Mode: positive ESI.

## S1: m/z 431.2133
86.0597: 74 = C4H8NO+ | 169.0958: 12 = C8H13N2O2+ | 173.0909: 100 = C7H13N2O3+ | 174.0945: 10 | 201.0863: 45 = C8H13N2O4+ | 227.1016: 8 = C10H15N2O4+ | 231.1335: 100 = C10H19N2O4+ | 232.1369: 14 |
344.1808: 48 = C15H26N3O6+ (C3H5NO2 lost) | 345.1837: 11
Result: Likely formula C18H30N4O8 ([M+H]+, ion C18H31N4O8+). Retention 40 s.
Ranked candidates for C18H30N4O8 [M+H]+: CC(C)C(NC(=O)C1CC(O)CN1C(=O)C1CC(O)CN1C(=O)C(N)CO)C(=O)O (in silico): 20% | other: 80%

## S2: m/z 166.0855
77.0390: 5 = C6H5+ (C3H7NO2 lost) | 79.0528: 4 | 84.9582: 9 | 91.0540: 12 = C7H7+ (C2H5NO2 lost) | 103.0537: 70 = C8H7+ (CH5NO2 lost) | 104.0558: 4 | 120.0796: 100 = C8H10N+ (CH2O2 lost) | 121.0832: 7
Result: Ion formula C9H12NO2+; adduct and structure open. Class: Carboxylic acids and derivatives. May be an in-source fragment. Retention 196 s.

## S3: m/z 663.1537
181.0483: 100 = C9H9O4+ | 182.0530: 13 | 203.0318: 39 | 423.0894: 22 | 437.1062: 12 | 465.1014: 21 | 483.1108: 68 | 484.1097: 26 |
603.1288: 12 = C26H28NaO15+ (C2H4O2 lost) | 663.1526: 77 = C28H32NaO17+ (precursor)
Result: Likely formula C28H32O17 ([M+Na]+, ion C28H32NaO17+). Retention 227 s.

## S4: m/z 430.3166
85.0277: 80 = C4H5O2+ | 97.0994: 14 | 133.1013: 15 = C10H13+ | 135.1151: 16 = C10H15+ | 144.0985: 18 | 153.1254: 16 | 269.2113: 35 = C16H29O3+ | 287.2224: 45 |
325.2358: 25 = C19H33O4+ | 430.3143: 100 = C23H44NO6+ (precursor)
Result: Ion formula C23H44NO6+; adduct and structure open. Retention 315 s.

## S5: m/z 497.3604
95.0855: 11 = C7H11+ | 135.1161: 13 = C10H15+ | 147.1165: 10 = C11H15+ | 149.1333: 8 | 161.1325: 9 = C12H17+ | 175.1464: 7 = C13H19+ | 184.0733: 16 = C9H12O4+• | 207.1738: 7 = C14H23O+ |
245.1891: 8 = C17H25O+ | 497.3615: 100 = C32H49O4+ (precursor)
Result: Best formula C32H48O4 as [M+H]+; not identified further. Retention 390 s.

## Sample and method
Organism: Acinonyx jubatus
MS platform: maXis
Sample metadata: time: DAY 60; health: healthy; method: C18 positive ESI maXis; material: feces
Title: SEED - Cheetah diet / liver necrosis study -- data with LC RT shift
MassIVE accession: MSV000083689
